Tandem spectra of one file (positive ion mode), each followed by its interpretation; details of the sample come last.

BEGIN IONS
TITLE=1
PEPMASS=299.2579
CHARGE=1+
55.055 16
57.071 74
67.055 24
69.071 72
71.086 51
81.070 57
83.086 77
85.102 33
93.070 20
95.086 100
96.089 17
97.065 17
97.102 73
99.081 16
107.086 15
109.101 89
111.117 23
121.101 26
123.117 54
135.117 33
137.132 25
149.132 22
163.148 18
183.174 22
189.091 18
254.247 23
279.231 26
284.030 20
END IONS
Ion formula C18H35O3+; adduct and structure open. Eluted at 8.8 min. Collision energy 30.
Peaks:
- 183.174 C12H23O+
- 163.148 C12H19+
- 149.132 C11H17+
- 137.132 C10H17+
- 135.117 C10H15+
- 121.101 C9H13+
- 111.117 C8H15+
- 109.101 C8H13+
- 107.086 C8H11+
- 99.081 C6H11O+
- 97.102 C7H13+
- 97.065 C6H9O+
- 95.086 C7H11+
- 93.070 C7H9+
- 85.102 C6H13+
- 83.086 C6H11+
- 81.070 C6H9+
- 71.086 C5H11+
- 69.071 C5H9+
- 67.055 C5H7+
- 57.071 C4H9+
- 55.055 C4H7+

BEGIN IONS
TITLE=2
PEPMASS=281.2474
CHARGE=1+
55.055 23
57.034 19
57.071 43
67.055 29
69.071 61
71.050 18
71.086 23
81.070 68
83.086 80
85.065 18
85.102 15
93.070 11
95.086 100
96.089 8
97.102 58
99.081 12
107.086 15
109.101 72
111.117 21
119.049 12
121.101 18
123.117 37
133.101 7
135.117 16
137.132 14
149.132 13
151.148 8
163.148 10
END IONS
Ion formula C18H33O2+; adduct and structure open. Eluted at 8.8 min. Collision energy 30.
Peaks:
- 163.148 C12H19+
- 151.148 C11H19+
- 149.132 C11H17+
- 137.132 C10H17+
- 135.117 C10H15+
- 133.101 C10H13+
- 121.101 C9H13+
- 111.117 C8H15+
- 109.101 C8H13+
- 107.086 C8H11+
- 99.081 C6H11O+
- 97.102 C7H13+
- 95.086 C7H11+
- 93.070 C7H9+
- 85.102 C6H13+
- 85.065 C5H9O+
- 83.086 C6H11+
- 81.070 C6H9+
- 71.086 C5H11+
- 71.050 C4H7O+
- 69.071 C5H9+
- 67.055 C5H7+
- 57.071 C4H9+
- 57.034 C3H5O+
- 55.055 C4H7+

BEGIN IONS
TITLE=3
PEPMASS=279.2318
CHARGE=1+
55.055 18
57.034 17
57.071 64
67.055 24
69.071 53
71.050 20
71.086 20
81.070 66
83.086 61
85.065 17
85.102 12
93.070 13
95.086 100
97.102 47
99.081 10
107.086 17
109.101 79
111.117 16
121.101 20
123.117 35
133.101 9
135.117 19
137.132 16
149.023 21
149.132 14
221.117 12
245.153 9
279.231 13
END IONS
Ion formula C18H31O2+; adduct and structure open. Likely class: Fatty Acyls. Eluted at 8.8 min. Collision energy 30.
Peaks:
- 279.231 precursor
- 149.132 C11H17+
- 137.132 C10H17+
- 135.117 C10H15+
- 133.101 C10H13+
- 121.101 C9H13+
- 111.117 C8H15+
- 109.101 C8H13+
- 107.086 C8H11+
- 99.081 C6H11O+
- 97.102 C7H13+
- 95.086 C7H11+
- 93.070 C7H9+
- 85.102 C6H13+
- 85.065 C5H9O+
- 83.086 C6H11+
- 81.070 C6H9+
- 71.086 C5H11+
- 71.050 C4H7O+
- 69.071 C5H9+
- 67.055 C5H7+
- 57.071 C4H9+
- 57.034 C3H5O+
- 55.055 C4H7+

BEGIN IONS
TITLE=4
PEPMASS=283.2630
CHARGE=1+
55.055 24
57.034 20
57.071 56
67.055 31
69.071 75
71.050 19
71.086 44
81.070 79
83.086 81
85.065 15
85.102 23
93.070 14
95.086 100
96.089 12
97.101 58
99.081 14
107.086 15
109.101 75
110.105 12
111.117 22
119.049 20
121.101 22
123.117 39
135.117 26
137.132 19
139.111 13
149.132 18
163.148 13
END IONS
Ion C18H35O2+, likely [M+H]+ of C18H34O2; structure open. Eluted at 8.9 min. Collision energy 30.
Peaks:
- 149.132 C11H17+
- 139.111 C9H15O+
- 137.132 C10H17+
- 135.117 C10H15+
- 121.101 C9H13+
- 111.117 C8H15+
- 109.101 C8H13+
- 107.086 C8H11+
- 99.081 C6H11O+
- 97.101 C7H13+
- 95.086 C7H11+
- 93.070 C7H9+
- 85.102 C6H13+
- 85.065 C5H9O+
- 83.086 C6H11+
- 81.070 C6H9+
- 71.086 C5H11+
- 71.050 C4H7O+
- 69.071 C5H9+
- 67.055 C5H7+
- 57.071 C4H9+
- 57.034 C3H5O+
- 55.055 C4H7+

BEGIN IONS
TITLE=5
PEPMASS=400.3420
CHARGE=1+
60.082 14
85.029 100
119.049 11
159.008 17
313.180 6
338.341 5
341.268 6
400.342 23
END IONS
[M+H]+ of CAR 16:0, C23H45NO4 (rule-based lipid annotation). Eluted at 8.9 min. Collision energy 30.
Peaks:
- 400.342 precursor
- 341.268 C20H37O4+ (C3H9N lost)
- 338.341 C22H44NO+ (CH2O3 lost)
- 119.049 C8H7O+
- 85.029 C4H5O2+
- 60.082 C3H10N+

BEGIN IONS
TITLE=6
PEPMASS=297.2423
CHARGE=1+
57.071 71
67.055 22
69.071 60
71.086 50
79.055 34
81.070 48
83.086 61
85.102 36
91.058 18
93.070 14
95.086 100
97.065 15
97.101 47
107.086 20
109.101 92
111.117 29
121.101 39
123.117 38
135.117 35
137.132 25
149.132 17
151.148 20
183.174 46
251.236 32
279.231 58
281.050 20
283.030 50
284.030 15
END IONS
Ion formula C18H33O3+; adduct and structure open. Eluted at 8.9 min. Collision energy 30.
Peaks:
- 251.236 C17H31O+ (CH2O2 lost)
- 183.174 C12H23O+
- 151.148 C11H19+
- 149.132 C11H17+
- 137.132 C10H17+
- 135.117 C10H15+
- 121.101 C9H13+
- 111.117 C8H15+
- 109.101 C8H13+
- 107.086 C8H11+
- 97.101 C7H13+
- 97.065 C6H9O+
- 95.086 C7H11+
- 93.070 C7H9+
- 85.102 C6H13+
- 83.086 C6H11+
- 81.070 C6H9+
- 79.055 C6H7+
- 71.086 C5H11+
- 69.071 C5H9+
- 67.055 C5H7+
- 57.071 C4H9+

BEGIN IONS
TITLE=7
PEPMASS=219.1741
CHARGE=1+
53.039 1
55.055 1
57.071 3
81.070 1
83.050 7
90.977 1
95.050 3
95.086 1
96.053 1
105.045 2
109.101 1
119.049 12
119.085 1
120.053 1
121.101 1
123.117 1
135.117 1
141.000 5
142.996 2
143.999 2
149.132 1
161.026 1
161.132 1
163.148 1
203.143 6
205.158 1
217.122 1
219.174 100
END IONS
Ion formula C15H23O+; adduct and structure open. Eluted at 8.9 min. Collision energy 30.
Peaks:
- 219.174 precursor
- 205.158 C14H21O+ (CH2 lost)
- 203.143 C14H19O+ (CH4 lost)
- 163.148 C12H19+ (C3H4O lost)
- 161.132 C12H17+ (C3H6O lost)
- 149.132 C11H17+ (C4H6O lost)
- 135.117 C10H15+ (C5H8O lost)
- 121.101 C9H13+ (C6H10O lost)
- 119.085 C9H11+
- 119.049 C8H7O+
- 109.101 C8H13+
- 95.086 C7H11+
- 95.050 C6H7O+
- 83.050 C5H7O+
- 81.070 C6H9+
- 57.071 C4H9+
- 55.055 C4H7+
- 53.039 C4H5+

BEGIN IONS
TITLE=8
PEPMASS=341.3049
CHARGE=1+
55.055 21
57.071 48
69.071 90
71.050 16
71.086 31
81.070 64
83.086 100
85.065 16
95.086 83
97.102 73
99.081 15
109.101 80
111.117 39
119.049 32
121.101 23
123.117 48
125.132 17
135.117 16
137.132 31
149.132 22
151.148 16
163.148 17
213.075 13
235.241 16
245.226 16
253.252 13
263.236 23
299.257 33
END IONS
Ion formula C21H41O3+; adduct and structure open. Eluted at 8.9 min. Collision energy 30.
Peaks:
- 253.252 C17H33O+ (C4H8O2 lost)
- 163.148 C12H19+
- 151.148 C11H19+
- 149.132 C11H17+
- 137.132 C10H17+
- 135.117 C10H15+
- 125.132 C9H17+
- 121.101 C9H13+
- 111.117 C8H15+
- 109.101 C8H13+
- 99.081 C6H11O+
- 97.102 C7H13+
- 95.086 C7H11+
- 85.065 C5H9O+
- 83.086 C6H11+
- 81.070 C6H9+
- 71.086 C5H11+
- 71.050 C4H7O+
- 69.071 C5H9+
- 57.071 C4H9+
- 55.055 C4H7+

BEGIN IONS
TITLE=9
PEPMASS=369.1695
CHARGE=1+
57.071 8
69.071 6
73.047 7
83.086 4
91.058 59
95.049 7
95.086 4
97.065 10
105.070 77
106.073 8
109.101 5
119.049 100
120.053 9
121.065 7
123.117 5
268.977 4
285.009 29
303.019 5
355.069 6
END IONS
Ion C22H25O5+, likely [M+H]+ of C22H24O5; structure open. Eluted at 8.9 min. Collision energy 30.
Peaks:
- 121.065 C8H9O+
- 119.049 C8H7O+
- 109.101 C8H13+
- 105.070 C8H9+
- 97.065 C6H9O+
- 95.086 C7H11+
- 95.049 C6H7O+
- 83.086 C6H11+
- 69.071 C5H9+
- 57.071 C4H9+

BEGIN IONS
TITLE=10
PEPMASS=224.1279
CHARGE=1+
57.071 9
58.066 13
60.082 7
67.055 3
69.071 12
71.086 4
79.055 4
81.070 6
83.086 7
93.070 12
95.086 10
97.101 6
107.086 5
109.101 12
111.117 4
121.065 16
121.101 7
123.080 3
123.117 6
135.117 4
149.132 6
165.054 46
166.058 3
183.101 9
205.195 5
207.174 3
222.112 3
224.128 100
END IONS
Ion formula C12H18NO3+; adduct and structure open. Eluted at 8.9 min. Collision energy 30.
Peaks:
- 224.128 precursor
- 183.101 C10H15O3+ (C2H3N lost)
- 165.054 C9H9O3+ (C3H9N lost)
- 149.132 C11H17+ (CHNO3 lost)
- 135.117 C10H15+ (C2H3NO3 lost)
- 123.080 C8H11O+
- 121.101 C9H13+
- 121.065 C8H9O+
- 111.117 C8H15+
- 109.101 C8H13+
- 107.086 C8H11+
- 97.101 C7H13+
- 95.086 C7H11+
- 93.070 C7H9+
- 83.086 C6H11+
- 81.070 C6H9+
- 79.055 C6H7+
- 71.086 C5H11+
- 69.071 C5H9+
- 67.055 C5H7+
- 60.082 C3H10N+
- 58.066 C3H8N+
- 57.071 C4H9+

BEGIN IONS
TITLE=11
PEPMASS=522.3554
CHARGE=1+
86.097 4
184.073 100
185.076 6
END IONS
Lipid: LPC 18:1 (C26H52NO7P, [M+H]+). Double-bond position and branching are not determined. Eluted at 8.9 min. Collision energy 30.
Peaks:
- 184.073 C5H15NO4P+
- 86.097 C5H12N+

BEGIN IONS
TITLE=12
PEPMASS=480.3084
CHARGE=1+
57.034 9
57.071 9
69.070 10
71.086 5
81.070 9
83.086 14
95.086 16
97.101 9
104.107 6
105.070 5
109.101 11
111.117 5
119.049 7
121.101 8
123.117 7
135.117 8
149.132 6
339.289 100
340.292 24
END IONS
Level 3: LPE 18:1 | C23H46NO7P | [M+H]+. Eluted at 9.0 min. Collision energy 30.
Peaks:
- 149.132 C11H17+
- 135.117 C10H15+
- 121.101 C9H13+
- 119.049 C8H7O+
- 111.117 C8H15+
- 109.101 C8H13+
- 105.070 C8H9+
- 97.101 C7H13+
- 95.086 C7H11+
- 83.086 C6H11+
- 81.070 C6H9+
- 71.086 C5H11+
- 69.070 C5H9+
- 57.071 C4H9+
- 57.034 C3H5O+

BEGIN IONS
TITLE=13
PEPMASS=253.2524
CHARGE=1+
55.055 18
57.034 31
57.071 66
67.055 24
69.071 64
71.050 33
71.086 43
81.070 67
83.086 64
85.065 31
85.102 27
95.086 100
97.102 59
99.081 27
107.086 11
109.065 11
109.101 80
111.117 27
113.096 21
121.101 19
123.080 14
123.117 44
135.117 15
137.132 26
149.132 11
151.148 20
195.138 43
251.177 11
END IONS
Ion formula C17H33O+; adduct and structure open. Eluted at 9.0 min. Collision energy 30.
Peaks:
- 151.148 C11H19+
- 137.132 C10H17+
- 135.117 C10H15+
- 121.101 C9H13+
- 113.096 C7H13O+
- 111.117 C8H15+
- 109.101 C8H13+
- 107.086 C8H11+
- 99.081 C6H11O+
- 97.102 C7H13+
- 95.086 C7H11+
- 85.102 C6H13+
- 85.065 C5H9O+
- 83.086 C6H11+
- 81.070 C6H9+
- 71.086 C5H11+
- 71.050 C4H7O+
- 69.071 C5H9+
- 67.055 C5H7+
- 57.071 C4H9+
- 57.034 C3H5O+
- 55.055 C4H7+

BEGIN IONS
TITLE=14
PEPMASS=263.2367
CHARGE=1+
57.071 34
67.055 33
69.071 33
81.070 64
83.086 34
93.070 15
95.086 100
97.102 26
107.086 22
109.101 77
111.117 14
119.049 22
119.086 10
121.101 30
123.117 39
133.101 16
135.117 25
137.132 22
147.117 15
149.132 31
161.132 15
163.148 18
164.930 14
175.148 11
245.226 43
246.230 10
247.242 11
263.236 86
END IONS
Ion formula C18H31O+; adduct and structure open. Eluted at 9.0 min. Collision energy 30.
Peaks:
- 263.236 precursor
- 245.226 C18H29+ (H2O lost)
- 175.148 C13H19+ (C5H12O lost)
- 163.148 C12H19+
- 161.132 C12H17+
- 149.132 C11H17+
- 147.117 C11H15+
- 137.132 C10H17+
- 135.117 C10H15+
- 133.101 C10H13+
- 121.101 C9H13+
- 119.086 C9H11+
- 111.117 C8H15+
- 109.101 C8H13+
- 107.086 C8H11+
- 97.102 C7H13+
- 95.086 C7H11+
- 93.070 C7H9+
- 83.086 C6H11+
- 81.070 C6H9+
- 69.071 C5H9+
- 67.055 C5H7+
- 57.071 C4H9+

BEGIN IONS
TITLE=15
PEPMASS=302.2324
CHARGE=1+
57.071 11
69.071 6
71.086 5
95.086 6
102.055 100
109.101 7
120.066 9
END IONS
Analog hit: GABA-C12:0 | CCCCCCCCCCCC(=O)NCCCC(=O)O | [M+H]+ | delta +15.9949 | +O. So [M+H]+ of C16H31NO4. Suggests an extra oxygen (hydroxylated or oxidized form). Treat the relationship as a lead only. Eluted at 9.0 min. Collision energy 30.
Peaks:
- 120.066 C4H10NO3+
- 109.101 C8H13+
- 102.055 C4H8NO2+
- 95.086 C7H11+
- 71.086 C5H11+
- 69.071 C5H9+
- 57.071 C4H9+

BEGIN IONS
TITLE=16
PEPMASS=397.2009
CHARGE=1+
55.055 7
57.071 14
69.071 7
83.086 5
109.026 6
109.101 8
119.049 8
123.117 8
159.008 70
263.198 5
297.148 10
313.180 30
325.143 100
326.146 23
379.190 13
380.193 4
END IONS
Ion formula probably C24H29O5+. Eluted at 9.0 min. Collision energy 30.
Peaks:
- 325.143 C20H21O4+ (C4H8O lost)
- 313.180 C20H25O3+ (C4H4O2 lost)
- 119.049 C8H7O+
- 109.101 C8H13+
- 83.086 C6H11+
- 69.071 C5H9+
- 57.071 C4H9+
- 55.055 C4H7+

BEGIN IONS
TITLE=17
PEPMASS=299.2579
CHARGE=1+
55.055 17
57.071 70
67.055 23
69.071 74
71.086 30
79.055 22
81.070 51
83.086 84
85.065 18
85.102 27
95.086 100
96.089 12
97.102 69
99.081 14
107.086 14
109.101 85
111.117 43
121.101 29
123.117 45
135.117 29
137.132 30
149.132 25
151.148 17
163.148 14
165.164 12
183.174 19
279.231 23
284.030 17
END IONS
Ion formula C18H35O3+; adduct and structure open. Eluted at 9.0 min. Collision energy 30.
Peaks:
- 183.174 C12H23O+
- 165.164 C12H21+
- 163.148 C12H19+
- 151.148 C11H19+
- 149.132 C11H17+
- 137.132 C10H17+
- 135.117 C10H15+
- 121.101 C9H13+
- 111.117 C8H15+
- 109.101 C8H13+
- 107.086 C8H11+
- 99.081 C6H11O+
- 97.102 C7H13+
- 95.086 C7H11+
- 85.102 C6H13+
- 85.065 C5H9O+
- 83.086 C6H11+
- 81.070 C6H9+
- 79.055 C6H7+
- 71.086 C5H11+
- 69.071 C5H9+
- 67.055 C5H7+
- 57.071 C4H9+
- 55.055 C4H7+

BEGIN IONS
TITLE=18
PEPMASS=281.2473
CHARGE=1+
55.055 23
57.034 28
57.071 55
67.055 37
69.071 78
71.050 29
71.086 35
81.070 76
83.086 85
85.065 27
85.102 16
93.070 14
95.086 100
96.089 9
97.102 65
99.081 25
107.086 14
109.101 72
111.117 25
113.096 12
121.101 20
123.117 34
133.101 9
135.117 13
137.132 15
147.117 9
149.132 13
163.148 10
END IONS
Ion formula C18H33O2+; adduct and structure open. Eluted at 9.0 min. Collision energy 30.
Peaks:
- 163.148 C12H19+
- 149.132 C11H17+
- 147.117 C11H15+
- 137.132 C10H17+
- 135.117 C10H15+
- 133.101 C10H13+
- 121.101 C9H13+
- 113.096 C7H13O+
- 111.117 C8H15+
- 109.101 C8H13+
- 107.086 C8H11+
- 99.081 C6H11O+
- 97.102 C7H13+
- 95.086 C7H11+
- 93.070 C7H9+
- 85.102 C6H13+
- 85.065 C5H9O+
- 83.086 C6H11+
- 81.070 C6H9+
- 71.086 C5H11+
- 71.050 C4H7O+
- 69.071 C5H9+
- 67.055 C5H7+
- 57.071 C4H9+
- 57.034 C3H5O+
- 55.055 C4H7+

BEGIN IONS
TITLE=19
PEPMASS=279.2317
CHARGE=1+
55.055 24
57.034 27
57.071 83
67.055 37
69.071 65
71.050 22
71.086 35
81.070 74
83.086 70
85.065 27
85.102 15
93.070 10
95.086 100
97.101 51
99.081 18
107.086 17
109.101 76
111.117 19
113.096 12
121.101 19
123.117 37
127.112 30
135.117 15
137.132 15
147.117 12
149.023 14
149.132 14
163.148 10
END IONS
Ion formula C18H31O2+; adduct and structure open. Possibly an in-source product of scan 17. Eluted at 9.0 min. Collision energy 30.
Peaks:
- 163.148 C12H19+
- 149.132 C11H17+
- 147.117 C11H15+
- 137.132 C10H17+
- 135.117 C10H15+
- 127.112 C8H15O+
- 121.101 C9H13+
- 113.096 C7H13O+
- 111.117 C8H15+
- 109.101 C8H13+
- 107.086 C8H11+
- 99.081 C6H11O+
- 97.101 C7H13+
- 95.086 C7H11+
- 93.070 C7H9+
- 85.102 C6H13+
- 85.065 C5H9O+
- 83.086 C6H11+
- 81.070 C6H9+
- 71.086 C5H11+
- 71.050 C4H7O+
- 69.071 C5H9+
- 67.055 C5H7+
- 57.071 C4H9+
- 57.034 C3H5O+
- 55.055 C4H7+

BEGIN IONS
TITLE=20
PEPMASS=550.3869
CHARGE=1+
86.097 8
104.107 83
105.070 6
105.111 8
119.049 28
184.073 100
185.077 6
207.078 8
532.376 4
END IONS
[M+H]+ of LPC 20:1, C28H56NO7P (rule-based lipid annotation). Eluted at 9.0 min. Collision energy 30.
Peaks:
- 532.376 C28H55NO6P+ (H2O lost)
- 207.078 C8H16O4P+
- 184.073 C5H15NO4P+
- 119.049 C8H7O+
- 105.070 C8H9+
- 104.107 C5H14NO+
- 86.097 C5H12N+

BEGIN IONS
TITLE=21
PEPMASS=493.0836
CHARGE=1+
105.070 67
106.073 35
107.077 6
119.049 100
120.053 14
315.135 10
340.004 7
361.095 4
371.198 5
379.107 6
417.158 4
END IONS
Unassigned. Eluted at 9.1 min. Collision energy 30.

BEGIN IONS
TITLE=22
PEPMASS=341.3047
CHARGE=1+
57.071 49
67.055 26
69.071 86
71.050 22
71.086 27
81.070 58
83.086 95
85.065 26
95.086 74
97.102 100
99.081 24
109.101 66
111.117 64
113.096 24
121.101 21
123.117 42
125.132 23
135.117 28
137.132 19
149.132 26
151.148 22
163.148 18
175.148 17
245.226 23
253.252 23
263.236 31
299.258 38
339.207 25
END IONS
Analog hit: FA 22:1 | [M+H]+ | delta +1.9793 | +O -CH2. Likely C21H40O3, observed as [M+H]+. The link is tentative. Eluted at 9.1 min. Collision energy 30.
Peaks:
- 163.148 C12H19+
- 151.148 C11H19+
- 149.132 C11H17+
- 137.132 C10H17+
- 135.117 C10H15+
- 125.132 C9H17+
- 121.101 C9H13+
- 113.096 C7H13O+
- 111.117 C8H15+
- 109.101 C8H13+
- 99.081 C6H11O+
- 97.102 C7H13+
- 95.086 C7H11+
- 85.065 C5H9O+
- 83.086 C6H11+
- 81.070 C6H9+
- 71.086 C5H11+
- 71.050 C4H7O+
- 69.071 C5H9+
- 67.055 C5H7+
- 57.071 C4H9+

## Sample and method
Sample origin: Cricetulus griseus
Acquired on: Thermo Q Exactive Orbitrap
Study design: Lipidomics of Golgi membrane from Chinese hamster ovary cells to detect short acyl chain phosphatidylcholines. The finding suggests how short phosphatidic acid and diacylglycerol could be generated for COPI vesicle fission. Only one run is present, so there is no comparison.
This injection: extract: acidified chloroform/methanol (1:2); material: Golgi membrane from CHO cells; chromatography: Reversed phase; ACQUITY BEH C8 column (2.1 × 100 mm, 1.7 µm); Golgi membrane sample
Data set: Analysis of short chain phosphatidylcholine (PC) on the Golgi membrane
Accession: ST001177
